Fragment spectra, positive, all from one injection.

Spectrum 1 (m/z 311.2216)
* [311.2208, 35] = C18H31O4+ precursor
* [295.2267, 52]
* [293.2113, 65] = C18H29O3+ (loss of H2O)
* [277.2161, 69]
* [275.2004, 57] = C18H27O2+ (loss of 2 H2O)
* [189.1125, 30]
* [173.1175, 49]
* [159.1170, 27] = C12H15+
* [155.1068, 68] = C9H15O2+
* [139.1122, 33] = C9H15O+
* [137.0964, 57]
* [135.1172, 41] = C10H15+
* [135.0809, 27]
* [133.1016, 38] = C10H13+
* [127.1123, 26]
* [125.0964, 78]
* [123.0806, 39]
* [121.1014, 48] = C9H13+
* [119.0858, 37] = C9H11+
* [111.0807, 50] = C7H11O+
* [109.1013, 100] = C8H13+
* [107.0857, 60] = C8H11+
* [105.0701, 27] = C8H9+
* [99.0805, 34] = C6H11O+
* [97.1012, 45] = C7H13+
* [95.0855, 67] = C7H11+
* [93.0700, 81] = C7H9+
* [91.0544, 24] = C7H7+
* [83.0857, 54] = C6H11+
* [81.0701, 72] = C6H9+
* [79.0545, 29] = C6H7+
* [71.0859, 56] = C5H11+
* [69.0702, 33] = C5H9+
* [67.0546, 64] = C5H7+
* [57.0704, 29] = C4H9+
* [55.0547, 30] = C4H7+
Assignment: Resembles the [M+H-H2O]+ spectrum of FA 18:2;O (m/z 279.2319); the precursor differs by +O2. 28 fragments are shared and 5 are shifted. Ion formula C18H31O4+. The formula is firmer than the structure. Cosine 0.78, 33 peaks. tR 4.2 min.

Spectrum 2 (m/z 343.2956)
* [291.1956, 5]
* [241.2357, 17]
* [240.2322, 100] = C15H30NO+
* [133.0862, 10]
* [109.1013, 5] = C8H13+
* [89.0598, 15]
Assignment: Level 3: C19H39N2O3 | [M]+ | Lauramidopropyl betaine or isomer | C(=O)(CCCCCCCCCCC)NCCC[N+](C)(C)CC(=O)O The spectrum does not place double bonds or branches. Belongs to Carboxylic acids and derivatives. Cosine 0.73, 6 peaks. tR 4.3 min.

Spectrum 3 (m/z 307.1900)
* [307.1886, 26] = C18H27O4+ precursor
* [291.1960, 17]
* [290.2116, 11]
* [290.1832, 14]
* [289.1797, 95] = C18H25O3+ (loss of H2O)
* [288.1959, 10]
* [273.1849, 10]
* [261.1847, 10] = C17H25O2+ (loss of CH2O2)
* [245.1900, 10] = C17H25O+ (loss of CH2O3)
* [206.1260, 17]
* [205.1227, 100] = C13H17O2+
* [193.1230, 9] = C12H17O2+
* [191.1072, 10] = C12H15O2+
* [175.1119, 18] = C12H15O+
* [171.1016, 15] = C9H15O3+
* [163.1119, 13] = C11H15O+
* [163.0753, 52] = C10H11O2+
* [153.0911, 11] = C9H13O2+
* [149.0964, 11] = C10H13O+
* [135.0807, 12] = C9H11O+
* [125.0964, 22] = C8H13O+
* [123.0808, 10] = C8H11O+
* [109.1014, 22] = C8H13+
* [107.0856, 25] = C8H11+
* [107.0494, 10] = C7H7O+
* [99.0806, 10] = C6H11O+
* [97.0649, 16] = C6H9O+
* [95.0856, 10] = C7H11+
* [95.0493, 10] = C6H7O+
* [93.0701, 15] = C7H9+
* [90.9767, 9]
* [85.0648, 13] = C5H9O+
* [81.0701, 13] = C6H9+
* [79.0545, 16] = C6H7+
* [67.0545, 20] = C5H7+
* [57.0704, 13] = C4H9+
Assignment: Composition C18H27O4+; not identified further. tR 4.4 min.

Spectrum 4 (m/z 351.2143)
* [351.2144, 100] = C18H32NaO5+ precursor
* [333.2046, 4] = C18H30NaO4+ (loss of H2O)
* [279.2326, 2]
* [269.8059, 1]
* [225.1096, 2] = C10H18NaO4+
* [211.1693, 4] = C13H23O2+
* [205.9111, 1]
* [164.9303, 1]
* [163.1482, 1] = C12H19+
* [161.1325, 1] = C12H17+
* [159.1015, 1] = C8H15O3+
* [151.0966, 1] = C6H15O4+
* [147.1169, 1] = C11H15+
* [142.9441, 1]
* [141.0912, 1] = C8H13O2+
* [123.1169, 2] = C9H15+
* [121.1015, 1] = C9H13+
* [113.0598, 3] = C6H9O2+
* [109.1013, 2] = C8H13+
* [107.0856, 1] = C8H11+
* [95.0856, 4] = C7H11+
* [94.9326, 1]
* [94.8993, 1]
* [89.0597, 4]
* [84.9610, 1]
* [83.0858, 2] = C6H11+
* [81.0700, 4] = C6H9+
* [80.9480, 1]
* [71.0858, 2] = C5H11+
* [69.0701, 2] = C5H9+
* [57.0703, 1] = C4H9+
* [55.0704, 1]
* [55.0546, 2] = C4H7+
Assignment: Likely formula C18H32O5 ([M+Na]+, ion C18H32NaO5+). This ion alone may not settle the call. tR 4.6 min.

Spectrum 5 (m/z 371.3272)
* [325.2527, 4]
* [269.2668, 22]
* [268.2635, 100] = C17H34NO+
* [147.1172, 11] = C11H15+
* [133.0861, 9]
* [93.0699, 10] = C7H9+
* [90.9767, 21]
* [89.0598, 14]
* [73.0288, 4] = C3H5O2+
Assignment: Composition C21H43N2O3+; not identified further. tR 4.7 min.

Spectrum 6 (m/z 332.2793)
* [297.2433, 10] = C18H33O3+ (loss of H2O + NH3)
* [280.2352, 25]
* [279.2318, 100] = C18H31O2+ (loss of 2 H2O + NH3)
* [261.2211, 16] = C18H29O+ (loss of H9NO3)
* [243.2103, 12] = C18H27+ (loss of H11NO4)
* [191.1801, 8]
* [185.1178, 9]
* [173.1330, 9] = C13H17+
* [173.1177, 11] = C9H17O3+
* [155.1066, 16] = C9H15O2+
* [153.1273, 12] = C10H17O+
* [149.1328, 12] = C11H17+
* [149.0598, 38]
* [137.1328, 16] = C10H17+
* [136.1209, 9]
* [135.1171, 41] = C10H15+
* [133.1017, 7] = C10H13+
* [127.1122, 9] = C8H15O+
* [125.0963, 13] = C8H13O+
* [123.1170, 21] = C9H15+
* [121.1014, 26] = C9H13+
* [119.0861, 9] = C9H11+
* [109.1013, 44] = C8H13+
* [107.0857, 23] = C8H11+
* [97.1013, 16] = C7H13+
* [97.0650, 7] = C6H9O+
* [96.0891, 7]
* [95.0856, 71] = C7H11+
* [93.0699, 20] = C7H9+
* [83.0856, 19] = C6H11+
* [81.0700, 60] = C6H9+
* [79.0546, 8] = C6H7+
* [69.0702, 23] = C5H9+
* [67.0546, 36] = C5H7+
* [57.0703, 15] = C4H9+
* [55.0548, 8] = C4H7+
Assignment: Likely formula C18H34O4 ([M+NH4]+, ion C18H38NO4+). tR 4.8 min.

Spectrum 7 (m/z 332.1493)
* [151.0652, 11]
* [150.0631, 95]
* [149.0598, 100] = C9H9O2+
* [106.0369, 7]
* [105.0336, 11] = C7H5O+
Assignment: Composition C18H22NO5+; not identified further. tR 5.1 min.

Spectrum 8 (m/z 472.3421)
* [472.3421, 55] = C29H46NO4+ precursor
* [454.3314, 8] = C29H44NO3+ (loss of H2O)
* [413.3242, 26]
* [412.3209, 100] = C27H42NO2+ (loss of C2H4O2)
* [395.3153, 6]
* [394.3101, 26] = C27H40NO+ (loss of C2H6O3)
* [366.2883, 7]
* [365.2839, 25] = C26H37O+
* [300.2624, 7]
* [299.2589, 9] = C18H35O3+
* [256.2141, 13]
* [255.2108, 80] = C19H27+
* [200.9527, 7]
* [178.1229, 6] = C11H16NO+
* [165.0911, 4] = C10H13O2+
* [164.1069, 5] = C10H14NO+
* [161.1324, 27] = C12H17+
* [161.0963, 9] = C11H13O+
* [156.1021, 7] = C8H14NO2+
* [147.1174, 8] = C11H15+
* [147.0809, 5] = C10H11O+
* [145.1016, 8] = C11H13+
* [137.0966, 4] = C9H13O+
* [121.0652, 8] = C8H9O+
* [110.0603, 5] = C6H8NO+
* [107.0857, 6] = C8H11+
* [100.0759, 10] = C5H10NO+
* [95.0856, 7] = C7H11+
* [93.0700, 6] = C7H9+
* [89.0599, 5]
* [81.0702, 10] = C6H9+
* [70.0654, 14] = C4H8N+
* [64.9779, 8]
Assignment: Composition C29H46NO4+; not identified further. Likely class: Steroids and steroid derivatives. tR 5.2 min.

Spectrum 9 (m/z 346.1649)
* [164.0789, 12]
* [163.0754, 100] = C10H11O2+
* [150.0632, 8]
* [149.0599, 74] = C9H9O2+
* [119.0494, 27] = C8H7O+
* [105.0337, 4] = C7H5O+
Assignment: Composition C19H24NO5+; not identified further. Likely class: Benzene and substituted derivatives. tR 5.3 min.

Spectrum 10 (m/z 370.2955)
* [228.1311, 12]
* [227.1277, 100] = C12H19O4+
* [177.1123, 9]
* [166.0945, 5]
* [165.0911, 59] = C10H13O2+
* [147.0805, 8] = C10H11O+
* [139.0757, 5] = C8H11O2+
* [133.0862, 32]
* [129.0550, 4] = C6H9O3+
* [121.0650, 67] = C8H9O+
* [111.0443, 6] = C6H7O2+
* [100.0757, 6]
* [97.0648, 4] = C6H9O+
* [95.0857, 6] = C7H11+
* [93.0698, 9] = C7H9+
* [91.8892, 5]
* [91.0541, 5] = C7H7+
* [89.0597, 63]
* [85.1013, 18] = C6H13+
* [73.0286, 6] = C3H5O2+
* [71.0858, 40] = C5H11+
* [69.0702, 5] = C5H9+
* [57.0704, 26] = C4H9+
Assignment: Composition C21H40NO4+; not identified further. Likely class: Phenol ethers. tR 6.0 min.

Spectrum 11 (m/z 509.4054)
* [177.1122, 9]
* [165.0908, 7] = C10H13O2+
* [133.0862, 45]
* [117.0912, 4] = C6H13O2+
* [89.0598, 100]
* [87.0441, 4] = C4H7O2+
* [85.1013, 24] = C6H13+
* [71.0858, 38] = C5H11+
* [69.0702, 4] = C5H9+
* [57.0703, 41] = C4H9+
Assignment: Likely formula C27H56O8 ([M+H]+, ion C27H57O8+). Likely class: Organooxygen compounds. tR 6.0 min.
Chance of each structure for C27H56O8 [M+H]+: 30% CCCCCCCCCCCCCOCCOCCOCCOCCOCCOCCOCCO; 10% CC(C)CCCCCCCCCCOCCOCCOCCOCCOCCOCCOCCO; 60% not listed

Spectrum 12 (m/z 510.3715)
* [370.3552, 6]
* [369.3515, 16] = C27H45+
* [175.1486, 4] = C13H19+
* [161.1323, 10] = C12H17+
* [147.1170, 10] = C11H15+
* [142.0266, 100] = C2H9NO4P+
* [135.1171, 6] = C10H15+
* [133.0863, 8]
* [109.1013, 10] = C8H13+
* [103.0390, 5]
* [95.0855, 11] = C7H11+
* [90.9767, 5]
* [89.0597, 18]
* [85.1013, 8]
* [81.0701, 6] = C6H9+
* [71.0858, 13] = C5H11+
* [57.0703, 11]
Assignment: [M+H]+ of C29H52NO4P; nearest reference CC(C)CCCC(C)C1CCC2C3CC=C4CC(OP(=O)(O)OCCN)CCC4(C)C3CCC12C, or a close isomer. tR 6.4 min.

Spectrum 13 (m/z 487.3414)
* [471.3398, 4]
* [470.3347, 33]
* [469.3648, 6]
* [469.3311, 100] = C30H45O4+ (loss of H2O)
* [441.3373, 7] = C29H45O3+ (loss of CH2O2)
* [424.3294, 10]
* [423.3260, 22] = C29H43O2+ (loss of CH2O2 + H2O)
* [420.3089, 4]
* [381.3156, 7] = C27H41O+
* [299.2020, 7]
* [285.1848, 7] = C19H25O2+
* [273.1804, 6]
* [226.9515, 7]
* [216.9231, 6]
* [175.1490, 5] = C13H19+
* [158.9642, 7]
* [137.1331, 10] = C10H17+
* [135.1173, 4] = C10H15+
* [133.0866, 6]
* [123.1168, 5] = C9H15+
* [121.1016, 6] = C9H13+
* [119.0858, 5] = C9H11+
* [109.1016, 7] = C8H13+
* [107.0857, 6] = C8H11+
* [95.0857, 11] = C7H11+
* [91.8888, 9]
* [90.9767, 25]
* [89.0598, 14]
* [81.0701, 7] = C6H9+
* [80.9481, 5]
* [69.0703, 4] = C5H9+
Assignment: Composition C30H47O5+; not identified further. tR 6.5 min.

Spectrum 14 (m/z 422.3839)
* [406.3588, 7]
* [405.3575, 26] = C23H49O5+ (loss of NH3)
* [380.8323, 4]
* [237.0522, 5]
* [218.9206, 5]
* [196.1260, 6]
* [195.1232, 66] = C8H19O5+
* [180.9899, 45]
* [177.1128, 9]
* [163.0966, 6] = C7H15O4+
* [162.9793, 6]
* [152.9951, 5]
* [151.0965, 6] = C6H15O4+
* [149.0235, 42]
* [133.0862, 49]
* [128.1151, 6]
* [127.1120, 68] = C8H15O+
* [112.0760, 9]
* [111.1169, 5] = C8H15+
* [109.1013, 32] = C8H13+
* [107.0704, 7] = C4H11O3+
* [99.1169, 5] = C7H15+
* [95.0854, 7] = C7H11+
* [90.9767, 5]
* [89.0597, 77]
* [87.0441, 9] = C4H7O2+
* [86.9665, 4]
* [85.1013, 75] = C6H13+
* [80.0385, 4]
* [71.0858, 100] = C5H11+
* [70.0654, 4]
* [69.0702, 14] = C5H9+
* [57.0703, 79] = C4H9+
Assignment: Likely formula C23H48O5 ([M+NH4]+, ion C23H52NO5+). Likely class: Organooxygen compounds. tR 6.5 min.
Chance of each structure for C23H48O5 [M+NH4]+: 30% 2-[2-[2-(2-pentadecoxyethoxy)ethoxy]ethoxy]ethanol, CCCCCCCCCCCCCCCOCCOCCOCCOCCO; 70% not listed

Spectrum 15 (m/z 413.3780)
* [413.3780, 4] = C29H49O+ precursor
* [203.1434, 6] = C14H19O+
* [190.1311, 11]
* [189.1277, 85] = C13H17O+
* [175.1120, 9] = C12H15O+
* [150.0996, 11]
* [149.0963, 100] = C10H13O+
Assignment: Composition C29H49O+; not identified further. Likely class: Prenol lipids. tR 6.6 min.

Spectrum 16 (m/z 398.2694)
* [398.2690, 100] = C25H36NO3+ precursor
* [313.1797, 15] = C20H25O3+ (loss of C5H11N)
* [175.0755, 5] = C11H11O2+
* [161.0598, 10] = C10H9O2+
* [144.0923, 5]
* [136.0480, 9]
* [135.0444, 74] = C8H7O2+
* [119.0860, 5] = C9H11+
* [112.0758, 18] = C6H10NO+
* [109.1013, 8] = C8H13+
* [107.8951, 4]
* [107.0856, 6] = C8H11+
* [98.0965, 41] = C6H12N+
* [95.0856, 10] = C7H11+
* [86.0965, 59] = C5H12N+
* [84.0809, 20] = C5H10N+
* [83.0858, 4] = C6H11+
* [81.0701, 10] = C6H9+
* [74.0358, 4]
* [69.0702, 11] = C5H9+
* [67.0547, 5] = C5H7+
* [55.0546, 4] = C4H7+
Assignment: Likely formula C25H35NO3 ([M+H]+, ion C25H36NO3+). Likely class: Benzodioxoles. tR 6.6 min.
Chance of each structure for C25H35NO3 [M+H]+: 48% O=C(C=CCCCCCCCCC=Cc1ccc2c(c1)OCO2)N1CCCCC1; 52% not listed

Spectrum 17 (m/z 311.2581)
* [280.2356, 13]
* [279.2321, 56] = C18H31O2+ (loss of CH4O)
* [261.2210, 9] = C18H29O+ (loss of CH6O2)
* [209.1536, 4]
* [183.1383, 4]
* [173.1329, 6]
* [170.1257, 13]
* [169.1225, 100] = C10H17O2+
* [155.1432, 9]
* [153.1276, 10] = C10H17O+
* [149.1326, 7] = C11H17+
* [147.1171, 4] = C11H15+
* [145.1014, 4]
* [137.1329, 7] = C10H17+
* [137.0965, 5] = C9H13O+
* [135.1172, 23] = C10H15+
* [133.1015, 5] = C10H13+
* [127.1120, 37] = C8H15O+
* [123.1171, 29] = C9H15+
* [121.1015, 9] = C9H13+
* [119.0858, 7] = C9H11+
* [109.1014, 54] = C8H13+
* [107.0857, 9] = C8H11+
* [97.1013, 6] = C7H13+
* [96.0890, 6]
* [95.0856, 56] = C7H11+
* [93.0700, 11] = C7H9+
* [83.0857, 8] = C6H11+
* [81.0701, 69] = C6H9+
* [79.0544, 5] = C6H7+
* [71.0858, 5] = C5H11+
* [69.0702, 12] = C5H9+
* [67.0546, 39] = C5H7+
* [58.0737, 4]
* [57.0704, 65] = C4H9+
* [55.0547, 5] = C4H7+
Assignment: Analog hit: FA 18:1;O methyl ester | [M+H-H2O]+ | delta +15.9949 | +O. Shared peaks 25, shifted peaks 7. Ion formula C19H35O3+. Treat the relationship as a lead only. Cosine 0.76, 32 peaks. tR 6.6 min.

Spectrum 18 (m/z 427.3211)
* [427.3206, 100] = C28H43O3+ precursor
* [410.3117, 4]
* [409.3107, 3] = C28H41O2+ (loss of H2O)
* [382.3183, 17]
* [381.3380, 5]
* [381.3153, 43] = C27H41O+ (loss of CH2O2)
* [340.2759, 15] = C24H36O+•
* [339.2682, 5] = C24H35O+ (loss of C4H8O2)
* [273.2212, 13] = C19H29O+
* [259.2056, 3] = C18H27O+
* [243.1743, 6] = C17H23O+
* [215.1429, 3] = C15H19O+
* [194.9134, 3]
* [175.1120, 5] = C12H15O+
* [165.0911, 18] = C10H13O2+
* [161.1326, 4] = C12H17+
* [161.0958, 3] = C11H13O+
* [149.0961, 7] = C10H13O+
* [147.1168, 4] = C11H15+
* [135.1172, 7] = C10H15+
* [134.9174, 3]
* [133.1016, 4] = C10H13+
* [123.1171, 6] = C9H15+
* [123.0807, 3] = C8H11O+
* [121.1014, 7] = C9H13+
* [119.0861, 3] = C9H11+
* [111.1169, 3] = C8H15+
* [109.1012, 7] = C8H13+
* [107.0855, 8] = C8H11+
* [104.9926, 3]
* [98.9349, 3]
* [95.0854, 8] = C7H11+
* [89.0596, 3]
* [81.0700, 5] = C6H9+
* [69.0702, 5] = C5H9+
* [57.0704, 4] = C4H9+
Assignment: Likely formula C28H42O3 ([M+H]+, ion C28H43O3+). tR 6.7 min.
Chance of each structure for C28H42O3 [M+H]+: 31% CC1(C)CCCC2(C)C1CCC1(C)C3CCC4(C)CCC(C(=O)O)CC4C3=CC(=O)C12; 69% not listed

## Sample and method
Sample origin: Homo sapiens
MS platform: Q Exactive
Study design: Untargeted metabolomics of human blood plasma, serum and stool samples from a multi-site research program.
Title: U19 BEAM-Wake Forest Metabolomic Samples
